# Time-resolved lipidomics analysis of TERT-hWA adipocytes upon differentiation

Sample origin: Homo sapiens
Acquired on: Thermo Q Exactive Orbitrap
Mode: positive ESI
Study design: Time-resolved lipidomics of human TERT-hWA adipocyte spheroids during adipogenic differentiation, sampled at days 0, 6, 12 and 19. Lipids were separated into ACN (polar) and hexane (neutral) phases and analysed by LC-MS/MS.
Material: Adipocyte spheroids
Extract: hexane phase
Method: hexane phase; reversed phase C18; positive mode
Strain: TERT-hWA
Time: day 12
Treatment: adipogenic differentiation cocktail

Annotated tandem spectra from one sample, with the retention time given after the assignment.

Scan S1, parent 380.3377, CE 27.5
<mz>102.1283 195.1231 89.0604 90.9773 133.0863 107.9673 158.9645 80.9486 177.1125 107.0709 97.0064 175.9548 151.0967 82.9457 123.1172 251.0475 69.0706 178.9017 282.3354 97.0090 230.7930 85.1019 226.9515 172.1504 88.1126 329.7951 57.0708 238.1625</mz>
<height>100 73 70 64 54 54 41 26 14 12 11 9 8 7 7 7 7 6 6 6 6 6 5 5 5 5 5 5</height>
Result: Composition C20H46NO5+; not identified further. Likely class: Organooxygen compounds. Estimated probability 0.95. RT 29.3 min.
Peak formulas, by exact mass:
- 57.0708 C4H9+
- 69.0706 C5H9+
- 85.1019 C6H13+
- 107.0709 C4H11O3+
- 123.1172 C9H15+
- 151.0967 C6H15O4+
- 195.1231 C8H19O5+

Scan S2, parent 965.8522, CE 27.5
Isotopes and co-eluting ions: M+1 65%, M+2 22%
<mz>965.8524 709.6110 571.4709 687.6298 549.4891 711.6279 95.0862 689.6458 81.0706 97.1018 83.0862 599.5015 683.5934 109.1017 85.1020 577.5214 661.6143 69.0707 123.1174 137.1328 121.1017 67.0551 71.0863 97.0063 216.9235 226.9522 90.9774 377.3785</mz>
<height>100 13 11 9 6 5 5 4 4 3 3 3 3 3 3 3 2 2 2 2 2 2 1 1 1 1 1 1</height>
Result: Likely formula C61H114O6 ([M+Na]+, ion C61H114NaO6+). Likely class: Glycerolipids. Estimated probability 0.96. RT 23.9 min.
Peak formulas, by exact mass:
- 67.0551 C5H7+
- 69.0707 C5H9+
- 71.0863 C5H11+
- 81.0706 C6H9+
- 83.0862 C6H11+
- 85.1020 C6H13+
- 95.0862 C7H11+
- 97.1018 C7H13+
- 109.1017 C8H13+
- 121.1017 C9H13+
- 123.1174 C9H15+
- 137.1328 C10H17+
- 571.4709 C35H64NaO4+
- 599.5015 C37H68NaO4+
- 709.6110 C45H82NaO4+
- 711.6279 C45H84NaO4+
- 965.8524 C61H114NaO6+ (precursor)

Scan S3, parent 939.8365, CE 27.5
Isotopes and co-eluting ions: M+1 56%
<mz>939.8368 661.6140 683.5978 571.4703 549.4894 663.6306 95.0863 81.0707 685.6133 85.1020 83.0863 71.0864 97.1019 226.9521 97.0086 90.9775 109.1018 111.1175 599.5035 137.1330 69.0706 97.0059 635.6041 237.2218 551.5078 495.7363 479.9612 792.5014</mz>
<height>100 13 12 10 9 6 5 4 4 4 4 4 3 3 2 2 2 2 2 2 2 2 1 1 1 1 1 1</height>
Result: Tentative composition C59H112NaO6+. RT 24.4 min.
Peak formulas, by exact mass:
- 69.0706 C5H9+
- 71.0864 C5H11+
- 81.0707 C6H9+
- 83.0863 C6H11+
- 85.1020 C6H13+
- 95.0863 C7H11+
- 97.1019 C7H13+
- 109.1018 C8H13+
- 111.1175 C8H15+
- 137.1330 C10H17+
- 237.2218 C16H29O+
- 551.5078 C35H67O4+
- 571.4703 C35H64NaO4+
- 599.5035 C37H68NaO4+
- 683.5978 C43H80NaO4+
- 939.8368 C59H112NaO6+ (precursor)

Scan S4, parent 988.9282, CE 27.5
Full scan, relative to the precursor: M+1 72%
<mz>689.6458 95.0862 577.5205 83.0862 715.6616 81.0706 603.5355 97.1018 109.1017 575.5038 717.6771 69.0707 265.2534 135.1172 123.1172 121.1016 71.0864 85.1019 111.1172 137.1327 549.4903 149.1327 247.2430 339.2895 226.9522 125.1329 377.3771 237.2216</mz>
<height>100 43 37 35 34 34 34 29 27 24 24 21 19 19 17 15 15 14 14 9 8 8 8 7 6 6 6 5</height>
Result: Lipid: TG 60:2 (C63H118O6, [M+NH4]+). RT 25.0 min.
Peak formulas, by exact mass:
- 69.0707 C5H9+
- 71.0864 C5H11+
- 81.0706 C6H9+
- 83.0862 C6H11+
- 85.1019 C6H13+
- 95.0862 C7H11+
- 97.1018 C7H13+
- 109.1017 C8H13+
- 111.1172 C8H15+
- 121.1016 C9H13+
- 123.1172 C9H15+
- 125.1329 C9H17+
- 135.1172 C10H15+
- 137.1327 C10H17+
- 149.1327 C11H17+
- 237.2216 C16H29O+
- 247.2430 C18H31+
- 265.2534 C18H33O+
- 339.2895 C21H39O3+
- 549.4903 C35H65O4+
- 575.5038 C37H67O4+
- 577.5205 C37H69O4+
- 603.5355 C39H71O4+
- 689.6458 C45H85O4+
- 715.6616 C47H87O4+
- 717.6771 C47H89O4+

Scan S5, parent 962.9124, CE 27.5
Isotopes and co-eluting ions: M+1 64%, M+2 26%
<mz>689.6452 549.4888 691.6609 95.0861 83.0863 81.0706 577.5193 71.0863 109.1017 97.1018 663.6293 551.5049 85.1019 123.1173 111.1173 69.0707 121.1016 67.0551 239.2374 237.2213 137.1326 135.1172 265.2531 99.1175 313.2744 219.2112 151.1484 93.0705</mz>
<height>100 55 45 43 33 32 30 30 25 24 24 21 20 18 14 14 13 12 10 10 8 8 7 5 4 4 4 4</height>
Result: Lipid: TG 58:1 (C61H116O6, [M+NH4]+). RT 25.2 min.
Peak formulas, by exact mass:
- 67.0551 C5H7+
- 69.0707 C5H9+
- 71.0863 C5H11+
- 81.0706 C6H9+
- 83.0863 C6H11+
- 85.1019 C6H13+
- 95.0861 C7H11+
- 97.1018 C7H13+
- 99.1175 C7H15+
- 109.1017 C8H13+
- 111.1173 C8H15+
- 121.1016 C9H13+
- 123.1173 C9H15+
- 135.1172 C10H15+
- 137.1326 C10H17+
- 237.2213 C16H29O+
- 239.2374 C16H31O+
- 265.2531 C18H33O+
- 313.2744 C19H37O3+
- 549.4888 C35H65O4+
- 551.5049 C35H67O4+
- 577.5193 C37H69O4+
- 663.6293 C43H83O4+
- 689.6452 C45H85O4+
- 691.6609 C45H87O4+
